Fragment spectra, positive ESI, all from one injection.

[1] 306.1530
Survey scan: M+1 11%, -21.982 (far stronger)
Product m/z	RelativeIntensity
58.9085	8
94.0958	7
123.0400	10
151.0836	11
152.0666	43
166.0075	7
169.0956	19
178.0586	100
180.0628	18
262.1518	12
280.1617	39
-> Likely formula C12H21N5O3 ([M+Na]+, ion C12H21N5NaO3+). Likely class: Carboxylic acids and derivatives. Retention time: 1017 s. Collision energy 50.
Ranked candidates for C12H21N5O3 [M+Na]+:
lysylhistidine, NCCCCC(N)C(=O)NC(Cc1cnc[nH]1)C(=O)O, p=0.28
Histidinyl-Lysine, NCCCCC(NC(=O)C(N)Cc1c[nH]cn1)C(=O)O, p=0.06
not listed, p=0.66
Peaks:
151.0836 = C6H12N2NaO+
169.0956 = C6H11N5O+•
178.0586 = C6H9N3NaO2+

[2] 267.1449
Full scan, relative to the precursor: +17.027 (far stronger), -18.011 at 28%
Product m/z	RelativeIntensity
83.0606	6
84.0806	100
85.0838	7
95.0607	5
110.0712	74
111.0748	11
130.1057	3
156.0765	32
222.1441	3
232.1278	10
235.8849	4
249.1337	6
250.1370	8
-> Likely formula C12H18N4O3 ([M+H]+, ion C12H19N4O3+). Likely class: Carboxylic acids and derivatives. Retention time: 1021 s. Collision energy 50.
Ranked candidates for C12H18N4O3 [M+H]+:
O=C(O)C(Cc1cnc[nH]1)NC(=O)C1CCCCN1 (in silico), p=0.19
not listed, p=0.81
Peaks:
83.0606 = C4H7N2+
84.0806 = C5H10N+
95.0607 = C5H7N2+
110.0712 = C5H8N3+
156.0765 = C6H10N3O2+
249.1337 = C12H17N4O2+ (H2O lost)

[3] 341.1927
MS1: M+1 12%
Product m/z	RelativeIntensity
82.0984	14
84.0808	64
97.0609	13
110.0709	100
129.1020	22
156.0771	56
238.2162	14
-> Likely formula C14H24N6O4 ([M+H]+, ion C14H25N6O4+). Likely class: Polypeptides. Retention time: 1029 s. Collision energy 50.
Peaks:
84.0808 = C5H10N+
110.0709 = C5H8N3+
129.1020 = C6H13N2O+
156.0771 = C6H10N3O2+

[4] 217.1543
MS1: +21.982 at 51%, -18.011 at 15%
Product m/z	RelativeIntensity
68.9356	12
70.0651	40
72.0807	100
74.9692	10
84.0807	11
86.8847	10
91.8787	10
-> Likely formula C10H20N2O3 ([M+H]+, ion C10H21N2O3+). Likely class: Carboxylic acids and derivatives. Retention time: 1037 s. Collision energy 50.
Ranked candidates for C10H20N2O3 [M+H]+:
Valylvaline, CC(C)C(N)C(=O)NC(C(=O)O)C(C)C, p=0.15
not listed, p=0.85
Peaks:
70.0651 = C4H8N+
72.0807 = C4H10N+
84.0807 = C5H10N+

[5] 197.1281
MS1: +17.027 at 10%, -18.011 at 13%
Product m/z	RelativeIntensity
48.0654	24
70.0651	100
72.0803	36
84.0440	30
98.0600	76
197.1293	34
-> Composition C10H17N2O2+; not identified further. May be an in-source fragment. Retention time: 1047 s. Collision energy 50.
Peaks:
70.0651 = C4H8N+
72.0803 = C4H10N+
84.0440 = C4H6NO+
98.0600 = C5H8NO+ (C5H9NO lost)
197.1293 = precursor

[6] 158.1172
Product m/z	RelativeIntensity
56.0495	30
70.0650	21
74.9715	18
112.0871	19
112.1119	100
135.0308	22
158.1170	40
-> Likely formula C8H15NO2 ([M+H]+, ion C8H16NO2+). Likely class: Carboxylic acids and derivatives. Retention time: 1059 s. Collision energy 50.
Peaks:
56.0495 = C3H6N+
70.0650 = C4H8N+ (C4H8O2 lost)
112.1119 = C7H14N+ (CH2O2 lost)
158.1170 = precursor

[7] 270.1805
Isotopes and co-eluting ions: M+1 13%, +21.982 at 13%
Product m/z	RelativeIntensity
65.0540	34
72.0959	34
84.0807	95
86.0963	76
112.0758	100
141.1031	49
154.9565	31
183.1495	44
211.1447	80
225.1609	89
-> Composition C13H24N3O3+; not identified further. Likely class: Carboxylic acids and derivatives. Retention time: 1120 s. Collision energy 50.
Peaks:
84.0807 = C5H10N+
86.0963 = C5H12N+
112.0758 = C6H10NO+
141.1031 = C7H13N2O+
183.1495 = C10H19N2O+ (C3H5NO2 lost)
211.1447 = C11H19N2O2+ (C2H5NO lost)

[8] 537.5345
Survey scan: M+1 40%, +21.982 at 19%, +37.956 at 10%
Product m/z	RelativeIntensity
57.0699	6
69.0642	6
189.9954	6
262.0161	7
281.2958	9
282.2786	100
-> Composition C34H69N2O2+; not identified further. Likely class: Fatty Acyls. Retention time: 1144 s. Collision energy 50.
Peaks:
57.0699 = C4H9+
281.2958 = C18H37N2+
282.2786 = C18H36NO+

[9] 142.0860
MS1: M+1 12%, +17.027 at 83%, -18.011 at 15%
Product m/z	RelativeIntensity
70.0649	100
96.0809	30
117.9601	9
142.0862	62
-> Composition C7H12NO2+; not identified further. Retention time: 1170 s. Collision energy 50.
Peaks:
70.0649 = C4H8N+ (C3H4O2 lost)
96.0809 = C6H10N+ (CH2O2 lost)
142.0862 = precursor

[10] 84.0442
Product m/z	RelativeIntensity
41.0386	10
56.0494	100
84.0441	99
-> Composition C4H6NO+; not identified further. May be an in-source fragment. Retention time: 1172 s. Collision energy 50.
Peaks:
41.0386 = C3H5+ (HNCO lost)
56.0494 = C3H6N+ (CO lost)
84.0441 = precursor

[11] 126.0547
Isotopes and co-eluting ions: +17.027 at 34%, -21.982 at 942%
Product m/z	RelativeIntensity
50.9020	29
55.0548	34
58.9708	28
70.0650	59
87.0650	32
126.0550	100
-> Composition C6H8NO2+; not identified further. Retention time: 1173 s. Collision energy 50.
Ranked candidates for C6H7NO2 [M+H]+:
6-methyl-3-azabicyclo[3.1.0]hexane-2,4-dione, CC1C2C(=O)NC(=O)C12, p=0.07
cyano 1-methylcyclopropane-1-carboxylate, CC1(C(=O)OC#N)CC1, p=0.03
not listed, p=0.90
Peaks:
55.0548 = C4H7+ (C2HNO2 lost)
70.0650 = C4H8N+ (C2O2 lost)
126.0550 = precursor

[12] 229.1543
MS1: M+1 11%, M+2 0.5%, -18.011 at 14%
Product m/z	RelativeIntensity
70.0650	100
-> Composition C11H21N2O3+; not identified further. Retention time: 1196 s. Collision energy 50.
Ranked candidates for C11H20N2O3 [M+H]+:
Pro-ile, CCC(C)C(NC(=O)C1CCCN1)C(=O)O, p=0.15
not listed, p=0.85
Peaks:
70.0650 = C4H8N+

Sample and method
Source: Escherichia coli
Instrument: Thermo Orbitrap Exploris 240
Run details: strain: clinical isolate; time: 4 h; treatment: untreated growth control; material: culture supernatant
Data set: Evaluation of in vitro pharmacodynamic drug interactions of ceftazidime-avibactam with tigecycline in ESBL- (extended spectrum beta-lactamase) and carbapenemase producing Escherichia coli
